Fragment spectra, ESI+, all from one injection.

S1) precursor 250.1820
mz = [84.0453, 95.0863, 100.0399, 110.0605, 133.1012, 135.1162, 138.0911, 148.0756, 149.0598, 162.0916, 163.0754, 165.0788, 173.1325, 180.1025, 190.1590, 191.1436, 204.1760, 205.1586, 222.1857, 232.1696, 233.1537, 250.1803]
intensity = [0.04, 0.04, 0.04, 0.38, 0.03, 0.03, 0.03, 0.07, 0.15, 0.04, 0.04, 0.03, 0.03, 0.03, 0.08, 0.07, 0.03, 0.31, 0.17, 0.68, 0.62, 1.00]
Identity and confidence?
Ion C15H24NO2+, likely [M+H]+ of C15H23NO2; structure open. Estimated probability 0.72. RT 4425 s.
Peaks: 250.1803 precursor; 233.1537 C15H21O2+ (loss of NH3); 232.1696 C15H22NO+ (loss of H2O); 222.1857 C14H24NO+ (loss of CO); 205.1586 C14H21O+ (loss of CH3NO); 191.1436 C13H19O+ (loss of C2H5NO); 190.1590 C13H20N+ (loss of C2H4O2); 180.1025 C10H14NO2+ (loss of C5H10); 173.1325 C13H17+ (loss of C2H7NO2); 163.0754 C10H11O2+ (loss of C5H13N); 162.0916 C10H12NO+ (loss of C5H12O); 149.0598 C9H9O2+; 148.0756 C9H10NO+; 138.0911 C8H12NO+; 110.0605 C6H8NO+; 100.0399 C4H6NO2+; 95.0863 C7H11+; 84.0453 C4H6NO+

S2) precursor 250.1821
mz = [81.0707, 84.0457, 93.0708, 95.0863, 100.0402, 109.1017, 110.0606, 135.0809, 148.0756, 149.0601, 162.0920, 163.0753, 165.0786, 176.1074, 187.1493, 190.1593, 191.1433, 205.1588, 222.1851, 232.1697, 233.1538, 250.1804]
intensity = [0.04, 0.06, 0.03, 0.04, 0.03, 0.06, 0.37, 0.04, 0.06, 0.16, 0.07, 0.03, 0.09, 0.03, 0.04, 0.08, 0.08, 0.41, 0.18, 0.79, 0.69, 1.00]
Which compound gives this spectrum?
Ion C15H24NO2+, likely [M+H]+ of C15H23NO2; structure open. Estimated probability 0.73. RT 4427 s.
Peaks: 250.1804 precursor; 233.1538 C15H21O2+ (loss of NH3); 232.1697 C15H22NO+ (loss of H2O); 222.1851 C14H24NO+ (loss of CO); 205.1588 C14H21O+ (loss of CH3NO); 191.1433 C13H19O+ (loss of C2H5NO); 190.1593 C13H20N+ (loss of C2H4O2); 187.1493 C14H19+ (loss of CH5NO2); 176.1074 C11H14NO+ (loss of C4H10O); 165.0786 C9H11NO2+•; 163.0753 C10H11O2+ (loss of C5H13N); 162.0920 C10H12NO+ (loss of C5H12O); 149.0601 C9H9O2+; 148.0756 C9H10NO+; 135.0809 C9H11O+; 110.0606 C6H8NO+; 109.1017 C8H13+; 100.0402 C4H6NO2+; 95.0863 C7H11+; 93.0708 C7H9+; 81.0707 C6H9+

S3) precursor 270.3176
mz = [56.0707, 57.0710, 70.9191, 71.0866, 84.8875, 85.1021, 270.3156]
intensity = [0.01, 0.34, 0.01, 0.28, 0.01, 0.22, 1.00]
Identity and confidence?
Ion formula C18H40N+; adduct and structure open. Likely class: Organonitrogen compounds. Estimated probability 1.00. RT 4427 s.
Peaks: 270.3156 precursor; 85.1021 C6H13+; 71.0866 C5H11+; 57.0710 C4H9+

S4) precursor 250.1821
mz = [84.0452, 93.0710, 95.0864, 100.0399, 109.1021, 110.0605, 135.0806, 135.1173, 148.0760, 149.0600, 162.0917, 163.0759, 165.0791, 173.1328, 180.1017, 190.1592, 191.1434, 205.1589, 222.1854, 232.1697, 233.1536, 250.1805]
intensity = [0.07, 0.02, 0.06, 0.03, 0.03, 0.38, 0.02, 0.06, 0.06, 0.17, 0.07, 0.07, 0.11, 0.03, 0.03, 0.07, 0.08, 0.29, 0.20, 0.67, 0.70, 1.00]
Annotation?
Ion C15H24NO2+, likely [M+H]+ of C15H23NO2; structure open. Estimated probability 0.72. RT 4428 s.
Peaks: 250.1805 precursor; 233.1536 C15H21O2+ (loss of NH3); 232.1697 C15H22NO+ (loss of H2O); 222.1854 C14H24NO+ (loss of CO); 205.1589 C14H21O+ (loss of CH3NO); 191.1434 C13H19O+ (loss of C2H5NO); 190.1592 C13H20N+ (loss of C2H4O2); 180.1017 C10H14NO2+ (loss of C5H10); 173.1328 C13H17+ (loss of C2H7NO2); 165.0791 C9H11NO2+•; 163.0759 C10H11O2+ (loss of C5H13N); 162.0917 C10H12NO+ (loss of C5H12O); 149.0600 C9H9O2+; 148.0760 C9H10NO+; 135.1173 C10H15+; 110.0605 C6H8NO+; 109.1021 C8H13+; 100.0399 C4H6NO2+; 95.0864 C7H11+; 84.0452 C4H6NO+

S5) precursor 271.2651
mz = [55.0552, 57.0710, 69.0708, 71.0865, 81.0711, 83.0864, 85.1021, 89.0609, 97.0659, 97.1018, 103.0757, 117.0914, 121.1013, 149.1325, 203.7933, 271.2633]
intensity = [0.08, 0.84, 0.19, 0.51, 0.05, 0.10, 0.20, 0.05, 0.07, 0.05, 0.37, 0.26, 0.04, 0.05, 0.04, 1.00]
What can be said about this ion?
Ion C17H35O2+, likely [M+H]+ of C17H34O2; structure open. Likely class: Fatty Acyls. Estimated probability 0.99. RT 4428 s.
Peaks: 271.2633 precursor; 149.1325 C11H17+; 121.1013 C9H13+; 117.0914 C6H13O2+; 103.0757 C5H11O2+; 97.1018 C7H13+; 97.0659 C6H9O+; 85.1021 C6H13+; 83.0864 C6H11+; 81.0711 C6H9+; 71.0865 C5H11+; 69.0708 C5H9+; 57.0710 C4H9+; 55.0552 C4H7+

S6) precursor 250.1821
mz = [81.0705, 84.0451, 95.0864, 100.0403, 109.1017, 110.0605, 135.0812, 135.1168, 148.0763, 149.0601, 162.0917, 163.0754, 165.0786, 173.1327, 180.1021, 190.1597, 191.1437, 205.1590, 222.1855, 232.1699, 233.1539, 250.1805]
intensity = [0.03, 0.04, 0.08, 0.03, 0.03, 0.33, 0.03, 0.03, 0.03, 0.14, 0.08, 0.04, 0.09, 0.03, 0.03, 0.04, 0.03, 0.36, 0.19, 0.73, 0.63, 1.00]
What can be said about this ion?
Ion C15H24NO2+, likely [M+H]+ of C15H23NO2; structure open. Estimated probability 0.72. RT 4430 s.
Peaks: 250.1805 precursor; 233.1539 C15H21O2+ (loss of NH3); 232.1699 C15H22NO+ (loss of H2O); 222.1855 C14H24NO+ (loss of CO); 205.1590 C14H21O+ (loss of CH3NO); 191.1437 C13H19O+ (loss of C2H5NO); 190.1597 C13H20N+ (loss of C2H4O2); 180.1021 C10H14NO2+ (loss of C5H10); 173.1327 C13H17+ (loss of C2H7NO2); 165.0786 C9H11NO2+•; 163.0754 C10H11O2+ (loss of C5H13N); 162.0917 C10H12NO+ (loss of C5H12O); 149.0601 C9H9O2+; 148.0763 C9H10NO+; 135.1168 C10H15+; 135.0812 C9H11O+; 110.0605 C6H8NO+; 109.1017 C8H13+; 100.0403 C4H6NO2+; 95.0864 C7H11+; 84.0451 C4H6NO+; 81.0705 C6H9+

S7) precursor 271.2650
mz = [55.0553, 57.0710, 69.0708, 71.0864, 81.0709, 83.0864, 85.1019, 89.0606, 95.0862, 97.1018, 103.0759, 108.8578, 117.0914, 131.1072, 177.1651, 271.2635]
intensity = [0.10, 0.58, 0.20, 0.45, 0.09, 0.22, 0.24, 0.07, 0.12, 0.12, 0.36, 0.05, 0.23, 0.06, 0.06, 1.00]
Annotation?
Ion C17H35O2+, likely [M+H]+ of C17H34O2; structure open. Likely class: Fatty Acyls. Estimated probability 0.96. RT 4430 s.
Peaks: 271.2635 precursor; 131.1072 C7H15O2+; 117.0914 C6H13O2+; 103.0759 C5H11O2+; 97.1018 C7H13+; 95.0862 C7H11+; 85.1019 C6H13+; 83.0864 C6H11+; 81.0709 C6H9+; 71.0864 C5H11+; 69.0708 C5H9+; 57.0710 C4H9+; 55.0553 C4H7+
Ranked candidates for C17H34O2 [M+H]+: Methyl hexadecanoate, CCCCCCCCCCCCCCCC(=O)OC: 0.37; other: 0.63

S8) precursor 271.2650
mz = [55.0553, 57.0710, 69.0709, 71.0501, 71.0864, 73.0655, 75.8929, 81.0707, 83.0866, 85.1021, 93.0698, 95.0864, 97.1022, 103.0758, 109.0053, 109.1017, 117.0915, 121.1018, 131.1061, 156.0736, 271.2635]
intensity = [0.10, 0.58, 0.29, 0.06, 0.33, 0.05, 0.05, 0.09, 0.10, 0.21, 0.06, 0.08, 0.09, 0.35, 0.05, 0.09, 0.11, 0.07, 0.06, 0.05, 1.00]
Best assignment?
Ion C17H35O2+, likely [M+H]+ of C17H34O2; structure open. Likely class: Fatty Acyls. Estimated probability 0.96. RT 4431 s.
Peaks: 271.2635 precursor; 131.1061 C7H15O2+; 121.1018 C9H13+; 117.0915 C6H13O2+; 109.1017 C8H13+; 103.0758 C5H11O2+; 97.1022 C7H13+; 95.0864 C7H11+; 93.0698 C7H9+; 85.1021 C6H13+; 83.0866 C6H11+; 81.0707 C6H9+; 73.0655 C4H9O+; 71.0864 C5H11+; 71.0501 C4H7O+; 69.0709 C5H9+; 57.0710 C4H9+; 55.0553 C4H7+
Ranked candidates for C17H34O2 [M+H]+: Methyl hexadecanoate, CCCCCCCCCCCCCCCC(=O)OC: 0.37; other: 0.63

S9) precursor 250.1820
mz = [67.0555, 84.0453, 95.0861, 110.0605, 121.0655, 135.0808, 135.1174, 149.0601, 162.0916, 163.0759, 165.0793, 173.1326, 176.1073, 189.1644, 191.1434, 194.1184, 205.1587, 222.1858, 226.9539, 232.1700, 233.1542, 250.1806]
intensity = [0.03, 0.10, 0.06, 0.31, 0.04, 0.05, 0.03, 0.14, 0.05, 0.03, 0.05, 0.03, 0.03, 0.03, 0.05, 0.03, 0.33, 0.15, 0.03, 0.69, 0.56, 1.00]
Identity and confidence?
Ion C15H24NO2+, likely [M+H]+ of C15H23NO2; structure open. Estimated probability 0.72. RT 4432 s.
Peaks: 250.1806 precursor; 233.1542 C15H21O2+ (loss of NH3); 232.1700 C15H22NO+ (loss of H2O); 222.1858 C14H24NO+ (loss of CO); 205.1587 C14H21O+ (loss of CH3NO); 194.1184 C11H16NO2+ (loss of C4H8); 191.1434 C13H19O+ (loss of C2H5NO); 189.1644 C14H21+ (loss of CH3NO2); 176.1073 C11H14NO+ (loss of C4H10O); 173.1326 C13H17+ (loss of C2H7NO2); 163.0759 C10H11O2+ (loss of C5H13N); 162.0916 C10H12NO+ (loss of C5H12O); 149.0601 C9H9O2+; 135.1174 C10H15+; 135.0808 C9H11O+; 121.0655 C8H9O+; 110.0605 C6H8NO+; 95.0861 C7H11+; 84.0453 C4H6NO+

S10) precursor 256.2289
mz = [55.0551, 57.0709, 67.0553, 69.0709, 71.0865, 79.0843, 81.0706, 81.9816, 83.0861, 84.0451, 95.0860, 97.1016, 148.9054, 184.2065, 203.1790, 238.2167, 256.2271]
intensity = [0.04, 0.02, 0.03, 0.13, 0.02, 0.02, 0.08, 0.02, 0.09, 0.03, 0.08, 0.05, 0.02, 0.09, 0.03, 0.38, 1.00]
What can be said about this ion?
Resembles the [M+H]+ spectrum of N-(10-hydroxy-10-methylundecyl)acetamide (CC(=O)NCCCCCCCCCC(C)(C)O, m/z 244.2271); the precursor differs by +C. Likely C15H29NO2, observed as [M+H]+. The link is tentative. RT 4432 s.
Peaks: 256.2271 precursor; 238.2167 C15H28NO+ (loss of H2O); 184.2065 C12H26N+ (loss of C3H4O2); 97.1016 C7H13+; 95.0860 C7H11+; 84.0451 C4H6NO+; 83.0861 C6H11+; 81.0706 C6H9+; 71.0865 C5H11+; 69.0709 C5H9+; 67.0553 C5H7+; 57.0709 C4H9+; 55.0551 C4H7+

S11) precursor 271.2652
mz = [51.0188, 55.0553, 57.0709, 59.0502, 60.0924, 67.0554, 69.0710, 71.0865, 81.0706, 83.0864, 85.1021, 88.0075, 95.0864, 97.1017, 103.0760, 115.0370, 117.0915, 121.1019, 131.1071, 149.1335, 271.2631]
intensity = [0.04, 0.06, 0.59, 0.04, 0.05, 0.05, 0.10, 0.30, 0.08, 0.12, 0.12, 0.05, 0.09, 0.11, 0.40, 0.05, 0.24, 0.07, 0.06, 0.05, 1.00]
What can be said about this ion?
Ion C17H35O2+, likely [M+H]+ of C17H34O2; structure open. Likely class: Fatty Acyls. Estimated probability 0.96. RT 4433 s.
Peaks: 271.2631 precursor; 149.1335 C11H17+; 131.1071 C7H15O2+; 121.1019 C9H13+; 117.0915 C6H13O2+; 103.0760 C5H11O2+; 97.1017 C7H13+; 95.0864 C7H11+; 85.1021 C6H13+; 83.0864 C6H11+; 81.0706 C6H9+; 71.0865 C5H11+; 69.0710 C5H9+; 67.0554 C5H7+; 59.0502 C3H7O+; 57.0709 C4H9+; 55.0553 C4H7+
Ranked candidates for C17H34O2 [M+H]+: Methyl hexadecanoate, CCCCCCCCCCCCCCCC(=O)OC: 0.37; other: 0.63

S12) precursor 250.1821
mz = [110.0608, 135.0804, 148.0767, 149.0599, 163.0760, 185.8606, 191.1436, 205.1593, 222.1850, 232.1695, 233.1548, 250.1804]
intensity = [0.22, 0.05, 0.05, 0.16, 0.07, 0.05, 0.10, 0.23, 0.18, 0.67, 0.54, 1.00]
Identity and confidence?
Ion C15H24NO2+, likely [M+H]+ of C15H23NO2; structure open. Estimated probability 0.73. RT 4433 s.
Peaks: 250.1804 precursor; 233.1548 C15H21O2+ (loss of NH3); 232.1695 C15H22NO+ (loss of H2O); 222.1850 C14H24NO+ (loss of CO); 205.1593 C14H21O+ (loss of CH3NO); 191.1436 C13H19O+ (loss of C2H5NO); 163.0760 C10H11O2+ (loss of C5H13N); 149.0599 C9H9O2+; 148.0767 C9H10NO+; 135.0804 C9H11O+; 110.0608 C6H8NO+

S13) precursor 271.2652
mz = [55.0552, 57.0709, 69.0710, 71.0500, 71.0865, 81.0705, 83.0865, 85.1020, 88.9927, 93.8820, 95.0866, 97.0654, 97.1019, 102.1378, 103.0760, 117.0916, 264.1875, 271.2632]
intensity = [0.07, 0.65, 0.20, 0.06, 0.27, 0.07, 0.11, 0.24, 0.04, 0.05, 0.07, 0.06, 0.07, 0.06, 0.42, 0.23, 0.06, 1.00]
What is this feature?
Ion C17H35O2+, likely [M+H]+ of C17H34O2; structure open. Likely class: Fatty Acyls. Estimated probability 0.95. RT 4434 s.
Peaks: 271.2632 precursor; 117.0916 C6H13O2+; 103.0760 C5H11O2+; 97.1019 C7H13+; 97.0654 C6H9O+; 95.0866 C7H11+; 85.1020 C6H13+; 83.0865 C6H11+; 81.0705 C6H9+; 71.0865 C5H11+; 71.0500 C4H7O+; 69.0710 C5H9+; 57.0709 C4H9+; 55.0552 C4H7+
Ranked candidates for C17H34O2 [M+H]+: Methyl hexadecanoate, CCCCCCCCCCCCCCCC(=O)OC: 0.37; other: 0.63

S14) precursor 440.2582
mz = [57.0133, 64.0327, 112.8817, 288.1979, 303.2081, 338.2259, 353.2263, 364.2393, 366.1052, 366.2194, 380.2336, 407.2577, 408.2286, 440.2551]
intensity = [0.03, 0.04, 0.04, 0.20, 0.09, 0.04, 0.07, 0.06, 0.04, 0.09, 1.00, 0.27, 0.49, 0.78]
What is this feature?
No annotation. RT 4435 s.

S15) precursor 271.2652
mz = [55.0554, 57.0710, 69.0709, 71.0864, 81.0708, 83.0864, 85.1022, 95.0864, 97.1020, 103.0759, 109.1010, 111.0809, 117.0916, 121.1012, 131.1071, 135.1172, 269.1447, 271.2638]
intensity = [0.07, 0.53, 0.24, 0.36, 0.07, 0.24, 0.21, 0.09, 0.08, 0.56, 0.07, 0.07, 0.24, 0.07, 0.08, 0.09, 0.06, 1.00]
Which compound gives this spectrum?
Ion C17H35O2+, likely [M+H]+ of C17H34O2; structure open. Likely class: Fatty Acyls. Estimated probability 0.97. RT 4436 s.
Peaks: 271.2638 precursor; 135.1172 C10H15+; 131.1071 C7H15O2+; 121.1012 C9H13+; 117.0916 C6H13O2+; 111.0809 C7H11O+; 109.1010 C8H13+; 103.0759 C5H11O2+; 97.1020 C7H13+; 95.0864 C7H11+; 85.1022 C6H13+; 83.0864 C6H11+; 81.0708 C6H9+; 71.0864 C5H11+; 69.0709 C5H9+; 57.0710 C4H9+; 55.0554 C4H7+
Ranked candidates for C17H34O2 [M+H]+: Methyl hexadecanoate, CCCCCCCCCCCCCCCC(=O)OC: 0.37; other: 0.63

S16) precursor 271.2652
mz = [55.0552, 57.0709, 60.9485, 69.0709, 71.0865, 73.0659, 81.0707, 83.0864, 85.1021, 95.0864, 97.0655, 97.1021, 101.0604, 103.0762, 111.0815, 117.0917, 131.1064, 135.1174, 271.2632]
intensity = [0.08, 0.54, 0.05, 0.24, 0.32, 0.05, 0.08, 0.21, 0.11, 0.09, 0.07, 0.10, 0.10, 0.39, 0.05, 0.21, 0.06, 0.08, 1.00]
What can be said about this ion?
Ion C17H35O2+, likely [M+H]+ of C17H34O2; structure open. Likely class: Fatty Acyls. Estimated probability 0.97. RT 4438 s.
Peaks: 271.2632 precursor; 135.1174 C10H15+; 131.1064 C7H15O2+; 117.0917 C6H13O2+; 111.0815 C7H11O+; 103.0762 C5H11O2+; 101.0604 C5H9O2+; 97.1021 C7H13+; 97.0655 C6H9O+; 95.0864 C7H11+; 85.1021 C6H13+; 83.0864 C6H11+; 81.0707 C6H9+; 73.0659 C4H9O+; 71.0865 C5H11+; 69.0709 C5H9+; 57.0709 C4H9+; 55.0552 C4H7+
Ranked candidates for C17H34O2 [M+H]+: Methyl hexadecanoate, CCCCCCCCCCCCCCCC(=O)OC: 0.37; other: 0.63

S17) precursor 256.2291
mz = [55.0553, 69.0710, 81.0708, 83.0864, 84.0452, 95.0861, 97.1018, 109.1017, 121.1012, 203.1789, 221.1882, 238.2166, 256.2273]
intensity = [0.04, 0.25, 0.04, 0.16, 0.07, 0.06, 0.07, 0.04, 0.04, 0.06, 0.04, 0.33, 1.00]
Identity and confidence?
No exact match. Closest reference: a known compound, CCCC(C)CC(CN)CC(=O)O ([M+H]+ 188.1645), shifted by +68.0626 (+C5H8). Ion C15H30NO2+, neutral C15H29NO2. The link is tentative. RT 4438 s.
Peaks: 256.2273 precursor; 238.2166 C15H28NO+ (loss of H2O); 203.1789 C15H23+ (loss of 2 H2O + NH3); 109.1017 C8H13+; 95.0861 C7H11+; 83.0864 C6H11+; 81.0708 C6H9+; 69.0710 C5H9+; 55.0553 C4H7+

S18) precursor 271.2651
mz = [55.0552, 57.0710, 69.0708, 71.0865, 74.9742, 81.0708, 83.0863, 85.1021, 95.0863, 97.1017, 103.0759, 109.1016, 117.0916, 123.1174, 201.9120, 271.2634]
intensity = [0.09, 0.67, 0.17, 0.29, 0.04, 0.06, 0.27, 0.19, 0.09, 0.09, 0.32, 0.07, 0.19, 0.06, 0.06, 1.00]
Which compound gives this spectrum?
Ion C17H35O2+, likely [M+H]+ of C17H34O2; structure open. Likely class: Fatty Acyls. Estimated probability 0.98. RT 4439 s.
Peaks: 271.2634 precursor; 123.1174 C9H15+; 117.0916 C6H13O2+; 109.1016 C8H13+; 103.0759 C5H11O2+; 97.1017 C7H13+; 95.0863 C7H11+; 85.1021 C6H13+; 83.0863 C6H11+; 81.0708 C6H9+; 71.0865 C5H11+; 69.0708 C5H9+; 57.0710 C4H9+; 55.0552 C4H7+

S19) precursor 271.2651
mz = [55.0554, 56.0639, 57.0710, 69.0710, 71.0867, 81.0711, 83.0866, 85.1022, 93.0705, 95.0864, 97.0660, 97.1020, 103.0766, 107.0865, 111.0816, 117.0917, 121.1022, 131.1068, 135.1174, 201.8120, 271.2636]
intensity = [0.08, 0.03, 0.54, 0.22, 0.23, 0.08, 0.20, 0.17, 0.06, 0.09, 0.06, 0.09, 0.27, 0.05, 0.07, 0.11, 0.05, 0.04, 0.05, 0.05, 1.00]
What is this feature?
Ion C17H35O2+, likely [M+H]+ of C17H34O2; structure open. Likely class: Fatty Acyls. Estimated probability 0.97. RT 4440 s.
Peaks: 271.2636 precursor; 135.1174 C10H15+; 131.1068 C7H15O2+; 121.1022 C9H13+; 117.0917 C6H13O2+; 111.0816 C7H11O+; 107.0865 C8H11+; 103.0766 C5H11O2+; 97.1020 C7H13+; 97.0660 C6H9O+; 95.0864 C7H11+; 93.0705 C7H9+; 85.1022 C6H13+; 83.0866 C6H11+; 81.0711 C6H9+; 71.0867 C5H11+; 69.0710 C5H9+; 57.0710 C4H9+
Ranked candidates for C17H34O2 [M+H]+: Methyl hexadecanoate, CCCCCCCCCCCCCCCC(=O)OC: 0.37; other: 0.63

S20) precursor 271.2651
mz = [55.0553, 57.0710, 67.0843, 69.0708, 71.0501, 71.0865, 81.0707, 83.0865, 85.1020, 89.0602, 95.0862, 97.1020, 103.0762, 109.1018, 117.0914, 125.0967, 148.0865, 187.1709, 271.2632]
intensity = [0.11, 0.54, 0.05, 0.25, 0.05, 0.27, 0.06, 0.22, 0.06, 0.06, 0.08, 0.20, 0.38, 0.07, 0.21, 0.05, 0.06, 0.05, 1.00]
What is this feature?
Ion C17H35O2+, likely [M+H]+ of C17H34O2; structure open. Likely class: Fatty Acyls. Estimated probability 0.96. RT 4442 s.
Peaks: 271.2632 precursor; 125.0967 C8H13O+; 117.0914 C6H13O2+; 109.1018 C8H13+; 103.0762 C5H11O2+; 97.1020 C7H13+; 95.0862 C7H11+; 85.1020 C6H13+; 83.0865 C6H11+; 81.0707 C6H9+; 71.0865 C5H11+; 71.0501 C4H7O+; 69.0708 C5H9+; 57.0710 C4H9+; 55.0553 C4H7+
Ranked candidates for C17H34O2 [M+H]+: Methyl hexadecanoate, CCCCCCCCCCCCCCCC(=O)OC: 0.37; other: 0.63

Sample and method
Organism: Streptomyces coelicolor
Acquired on: Diones UltiMate 3000
Study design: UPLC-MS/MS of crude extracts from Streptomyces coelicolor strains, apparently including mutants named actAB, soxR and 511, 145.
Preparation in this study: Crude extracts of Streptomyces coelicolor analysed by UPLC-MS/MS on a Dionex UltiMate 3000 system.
Data set: Streptomyces data August 2019
